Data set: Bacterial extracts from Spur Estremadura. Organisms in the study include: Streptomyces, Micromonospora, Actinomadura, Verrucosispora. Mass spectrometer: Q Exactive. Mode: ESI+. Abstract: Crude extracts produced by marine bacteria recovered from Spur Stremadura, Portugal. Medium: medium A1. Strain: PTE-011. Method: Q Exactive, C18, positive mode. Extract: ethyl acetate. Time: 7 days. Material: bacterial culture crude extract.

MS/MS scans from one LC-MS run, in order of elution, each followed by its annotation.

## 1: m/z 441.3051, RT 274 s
++++, > 70 %: 75.0446 [C3H7O2+] 115.0756 [C6H11O2+] 133.0860 [C6H13O3+]. +++, 30–70 %: 117.0911 [C6H13O2+] 173.1173 [C9H17O3+] 191.1276 [C9H19O4+] 331.0946. ++, 10–30 %: 87.0447 [C4H7O2+] 90.9772 97.0654 [C6H9O+] 99.0808 [C6H11O+] 113.0600 [C6H9O2+] 149.0234 [C8H5O3+] 150.1132 175.1334 [C9H19O3+] 221.0108 249.1703 [C12H25O5+] 306.2339 359.0889 441.3034 [C21H45O9+ precursor]. +, ≤ 10 %: 158.9636 203.0002 218.1756 306.1759 306.2062 307.2116 [C15H31O6+] 329.0720 372.0978.
What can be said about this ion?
C21H45O9+; most likely C21H44O9 as [M+H]+. No structure assigned.

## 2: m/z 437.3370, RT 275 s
++++, > 70 %: 290.2473 [C19H32NO+]. ++, 10–30 %: 161.0959 [C11H13O+] 175.1115 [C12H15O+] 392.2789 [C23H38NO4+ loss of C2H7N]. +, ≤ 10 %: 147.0802 [C10H11O+] 189.1271 [C13H17O+] 245.1896 [C17H25O+].
Best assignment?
Best formula C25H44N2O4 as [M+H]+; not identified further.

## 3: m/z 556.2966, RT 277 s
++++, > 70 %: 155.0702 [C8H11O3+] 217.1069 [C10H17O5+]. +++, 30–70 %: 173.0808 [C8H13O4+] 261.1331 [C12H21O6+] 433.2065. ++, 10–30 %: 111.0444 [C6H7O2+]. +, ≤ 10 %: 83.0497 [C5H7O+] 129.0547 [C6H9O3+] 199.0965 [C10H15O4+] 323.1693 389.1800 477.2327 [C22H37O11+ loss of C2H9NO2].
Which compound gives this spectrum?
C24H46NO13+; most likely C24H42O13 as [M+NH4]+. No structure assigned.
Candidates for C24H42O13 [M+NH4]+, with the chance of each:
  O=C(CCCCC(=O)OCCOCCOC(=O)CCCCC(=O)OCCOCCO)OCCOCCO (in silico), p=0.18
  none of these, p=0.82

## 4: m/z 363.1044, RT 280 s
++++, > 70 %: 277.0680 [C12H14NaO6+ loss of C4H6O2] 363.1047 [C16H20NaO8+ precursor]. +++, 30–70 %: 129.0523 [C4H10NaO3+]. ++, 10–30 %: 87.0446 [C4H7O2+] 358.2549. +, ≤ 10 %: 156.1018 161.0959 [C11H13O+] 233.1895 238.1064 359.2581.
Identity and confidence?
C16H20NaO8+; most likely C16H20O8 as [M+Na]+. No structure assigned. Class: Benzene and substituted derivatives.
Candidates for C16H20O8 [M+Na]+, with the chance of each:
  CC(=O)OCCOC(=O)c1ccccc1C(=O)OCCOCCO (in silico), p=0.05
  O=C(O)CCCOC(=O)c1ccccc1C(=O)OCCOCCO (in silico), p=0.05
  none of these, p=0.90

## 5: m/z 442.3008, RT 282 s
++++, > 70 %: 101.0601 [C5H9O2+]. ++, 10–30 %: 115.0756 [C6H11O2+] 117.0548 [C5H9O3+] 175.0965 [C8H15O4+]. +, ≤ 10 %: 75.0447 [C3H7O2+] 99.0808 [C6H11O+] 117.0912 [C6H13O2+] 133.0859 [C6H13O3+] 173.1170 [C9H17O3+] 233.1381 [C11H21O5+] 425.2739 [C20H41O9+ loss of NH3].
What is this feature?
C20H44NO9+; most likely C20H40O9 as [M+NH4]+. No structure assigned.

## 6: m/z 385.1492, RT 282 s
++++, > 70 %: 87.0446 [C4H7O2+]. +++, 30–70 %: 149.0233 [C8H5O3+]. ++, 10–30 %: 89.0602 [C4H9O2+] 131.0703 [C6H11O3+]. +, ≤ 10 %: 117.0912 [C6H13O2+].
Annotation?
C18H25O9+; most likely C18H24O9 as [M+H]+. No structure assigned.
Candidates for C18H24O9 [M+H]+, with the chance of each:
  CC(=O)OCCOCCOCCOCCOC(=O)c1ccccc1C(=O)O (in silico), p=0.08
  CC(=O)OCCOCCOC(=O)c1ccccc1C(=O)OCCOCCO (in silico), p=0.08
  none of these, p=0.84

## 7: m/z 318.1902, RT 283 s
++++, > 70 %: 223.1326 [C13H19O3+ loss of C2H9NO3]. +++, 30–70 %: 265.1431 [C15H21O4+ loss of 2 H2O + NH3]. ++, 10–30 %: 247.1326 [C15H19O3+ loss of H9NO3] 283.1536 [C15H23O5+ loss of H2O + NH3]. +, ≤ 10 %: 97.0651 [C6H9O+] 169.0858 [C9H13O3+].
What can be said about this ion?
C15H28NO6+; most likely C15H24O6 as [M+NH4]+. No structure assigned.

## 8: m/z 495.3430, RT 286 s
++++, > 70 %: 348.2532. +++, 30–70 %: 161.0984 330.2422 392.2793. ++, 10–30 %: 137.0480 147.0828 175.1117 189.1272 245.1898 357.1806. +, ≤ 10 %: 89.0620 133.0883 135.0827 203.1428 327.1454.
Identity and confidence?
Unknown.

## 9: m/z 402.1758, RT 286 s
++++, > 70 %: 87.0446 [C4H7O2+]. +++, 30–70 %: 149.0233 [C8H5O3+]. ++, 10–30 %: 89.0602 [C4H9O2+] 131.0703 [C6H11O3+]. +, ≤ 10 %: 237.0756 [C12H13O5+] 279.0861.
What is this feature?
C18H28NO9+; most likely C18H24O9 as [M+NH4]+. No structure assigned. Class: Benzene and substituted derivatives.
Candidates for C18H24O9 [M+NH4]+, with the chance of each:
  CC(=O)OCCOCCOC(=O)c1ccccc1C(=O)OCCOCCO (in silico), p=0.20
  none of these, p=0.80

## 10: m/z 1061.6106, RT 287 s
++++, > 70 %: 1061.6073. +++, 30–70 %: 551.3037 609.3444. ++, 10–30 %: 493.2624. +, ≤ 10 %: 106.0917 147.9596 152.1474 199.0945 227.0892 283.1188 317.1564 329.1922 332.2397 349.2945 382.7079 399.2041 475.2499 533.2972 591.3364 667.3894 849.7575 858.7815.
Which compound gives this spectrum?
No confident match or formula.

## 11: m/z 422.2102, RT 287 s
++++, > 70 %: 422.2091 [C23H33ClNO4+ precursor]. ++, 10–30 %: 84.0813 [C5H10N+] 102.0917 [C5H12NO+] 135.0804 [C9H11O+] 227.0833 [C12H16ClO2+]. +, ≤ 10 %: 87.0445 [C4H7O2+] 89.0602 95.0162 107.0496 [C7H7O+] 117.0638 133.0857 147.0470 161.0905 173.0960 [C12H13O+] 190.1079 [C8H16NO4+] 191.1068 [C12H15O2+] 361.2633 386.2327 [C23H32NO4+ loss of HCl].
What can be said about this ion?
C23H33ClNO4+; most likely C23H32ClNO4 as [M+H]+. No structure assigned.
Candidates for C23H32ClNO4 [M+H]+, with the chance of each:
  CN(C)CC(O)COc1ccc(C(C)(C)c2ccc(OCC(O)CCl)cc2)cc1 (in silico), p=0.12
  CCNCC(O)COc1ccc(C(C)(C)c2ccc(OCC(O)CCl)cc2)cc1 (in silico), p=0.07
  none of these, p=0.81

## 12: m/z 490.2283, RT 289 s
++++, > 70 %: 87.0445 [C4H7O2+]. +++, 30–70 %: 149.0232 [C8H5O3+]. ++, 10–30 %: 89.0602 [C4H9O2+] 131.0703 [C6H11O3+] 219.1225 [C10H19O5+] 343.2425. +, ≤ 10 %: 133.0858 [C6H13O3+] 193.0495 [C10H9O4+].
Annotation?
C22H36NO11+; most likely C22H32O11 as [M+NH4]+. No structure assigned.

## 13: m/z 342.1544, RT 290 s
++++, > 70 %: 89.0602 [C4H9O2+]. +++, 30–70 %: 133.0859 [C6H13O3+] 325.1278 [C16H21O7+ loss of NH3]. ++, 10–30 %: 177.1120 [C8H17O4+] 193.0495 [C10H9O4+]. +, ≤ 10 %: 149.0232 [C8H5O3+].
What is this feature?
C16H24NO7+; most likely C16H20O7 as [M+NH4]+. No structure assigned. Class: Benzene and substituted derivatives.
Candidates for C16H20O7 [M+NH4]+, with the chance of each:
  O=C1OCCOCCOCCOCCOC(=O)c2cccc1c2, p=0.25
  O=C1OCCOCCOCCOCCOC(=O)c2ccccc21, p=0.24
  none of these, p=0.51

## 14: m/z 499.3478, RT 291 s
++++, > 70 %: 75.0447 [C3H7O2+] 115.0756 [C6H11O2+] 133.0860 [C6H13O3+]. +++, 30–70 %: 113.0600 [C6H9O2+] 117.0912 [C6H13O2+] 173.1173 [C9H17O3+] 191.1279 [C9H19O4+]. ++, 10–30 %: 97.0653 [C6H9O+] 99.0808 [C6H11O+] 112.0761 149.0233 [C8H5O3+] 201.1236 249.1700 [C12H25O5+] 386.2660. +, ≤ 10 %: 85.0654 [C5H9O+] 87.0447 [C4H7O2+] 89.0603 [C4H9O2+] 91.0396 [C3H7O3+] 131.0710 [C6H11O3+] 175.1329 [C9H19O3+] 231.1606 [C12H23O4+] 299.1981 307.2103 352.2761 365.2547 [C18H37O7+].
Annotation?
C24H51O10+; most likely C24H50O10 as [M+H]+. No structure assigned.

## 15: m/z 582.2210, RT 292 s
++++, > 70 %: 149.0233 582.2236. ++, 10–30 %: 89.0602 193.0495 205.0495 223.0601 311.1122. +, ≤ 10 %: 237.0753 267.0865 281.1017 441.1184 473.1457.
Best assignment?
Not annotated.

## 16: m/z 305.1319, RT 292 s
++++, > 70 %: 262.0769 [C13H14N2O2S+•]. +++, 30–70 %: 263.0847 [C13H15N2O2S+ loss of C3H6]. ++, 10–30 %: 184.0995 [C12H12N2+•] 253.8805 305.1311 [C16H21N2O2S+ precursor]. +, ≤ 10 %: 90.9771.
Which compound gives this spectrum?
C16H21N2O2S+; most likely C16H20N2O2S as [M+H]+. No structure assigned.

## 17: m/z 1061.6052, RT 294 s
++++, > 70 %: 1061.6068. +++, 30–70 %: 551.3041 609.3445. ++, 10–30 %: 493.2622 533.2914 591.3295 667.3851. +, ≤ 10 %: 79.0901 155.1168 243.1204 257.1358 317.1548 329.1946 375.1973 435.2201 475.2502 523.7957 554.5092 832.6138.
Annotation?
No confident match or formula.

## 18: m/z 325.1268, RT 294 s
++++, > 70 %: 89.0602 [C4H9O2+]. +++, 30–70 %: 133.0860 [C6H13O3+]. ++, 10–30 %: 177.1124 [C8H17O4+] 193.0493 [C10H9O4+] 310.0404. +, ≤ 10 %: 87.0445 [C4H7O2+] 106.0869 149.0235 [C8H5O3+] 221.0811 [C12H13O4+] 275.1282 289.1429 307.1525.
Best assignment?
Composition C16H21O7+; not identified further. Class: Benzene and substituted derivatives.
Candidates, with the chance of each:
  O=C(O)c1ccccc1C(=O)OCCOCCOCCOCCO as [M+H-H2O]+, p=0.30
  O=C1OCCOCCOCCOCCOC(=O)c2cccc1c2 as [M+H]+, p=0.14
  O=C1OCCOCCOCCOCCOC(=O)c2ccccc21 as [M+H]+, p=0.05
  none of these, p=0.51

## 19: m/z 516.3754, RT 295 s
++++, > 70 %: 115.0756 [C6H11O2+] 133.0859 [C6H13O3+]. +++, 30–70 %: 75.0446 [C3H7O2+] 113.0600 [C6H9O2+] 117.0912 [C6H13O2+] 173.1172 [C9H17O3+] 191.1277 [C9H19O4+] 249.1693 [C12H25O5+] 499.3470 [C24H51O10+ loss of NH3]. ++, 10–30 %: 97.0652 [C6H9O+] 99.0808 [C6H11O+] 175.1329 [C9H19O3+] 307.2112 498.2052. +, ≤ 10 %: 87.0445 [C4H7O2+] 91.0395 [C3H7O3+] 131.0705 [C6H11O3+] 135.0803 [C9H11O+] 136.0755 227.0836 231.1590 [C12H23O4+] 365.2531 369.2589 393.2833 441.3082 [C21H45O9+ loss of C3H9NO].
Annotation?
C24H54NO10+; most likely C24H50O10 as [M+NH4]+. No structure assigned.

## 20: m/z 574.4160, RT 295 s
++++, > 70 %: 115.0756 [C6H11O2+] 133.0859 [C6H13O3+] 173.1171 [C9H17O3+]. +++, 30–70 %: 75.0447 [C3H7O2+] 99.0808 [C6H11O+] 113.0599 [C6H9O2+] 117.0912 [C6H13O2+] 191.1277 [C9H19O4+] 249.1694 [C12H25O5+]. ++, 10–30 %: 97.0652 [C6H9O+] 175.1328 [C9H19O3+] 307.2112 [C15H31O6+] 365.2530 557.3890 [C27H57O11+ loss of NH3]. +, ≤ 10 %: 91.0394 [C3H7O3+] 101.0964 [C6H13O+] 131.0702 [C6H11O3+] 231.1588 [C12H23O4+].
What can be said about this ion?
C27H60NO11+; most likely C27H56O11 as [M+NH4]+. No structure assigned.

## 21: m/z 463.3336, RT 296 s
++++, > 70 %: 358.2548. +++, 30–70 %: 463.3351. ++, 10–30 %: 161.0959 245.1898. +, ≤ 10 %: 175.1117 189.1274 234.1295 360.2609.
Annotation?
No confident match or formula.

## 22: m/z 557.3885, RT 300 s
++++, > 70 %: 75.0447 [C3H7O2+] 115.0756 [C6H11O2+] 133.0860 [C6H13O3+]. +++, 30–70 %: 99.0808 [C6H11O+] 113.0600 [C6H9O2+] 117.0912 [C6H13O2+] 173.1172 [C9H17O3+] 191.1277 [C9H19O4+]. ++, 10–30 %: 97.0652 [C6H9O+] 175.1328 [C9H19O3+] 249.1694 [C12H25O5+]. +, ≤ 10 %: 81.0341 [C5H5O+] 87.0445 [C4H7O2+] 91.0394 [C3H7O3+] 109.0287 [C6H5O2+] 131.0704 [C6H11O3+] 167.0702 [C9H11O3+] 231.1585 307.2115 [C15H31O6+].
What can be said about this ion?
C27H57O11+; most likely C27H56O11 as [M+H]+. No structure assigned.
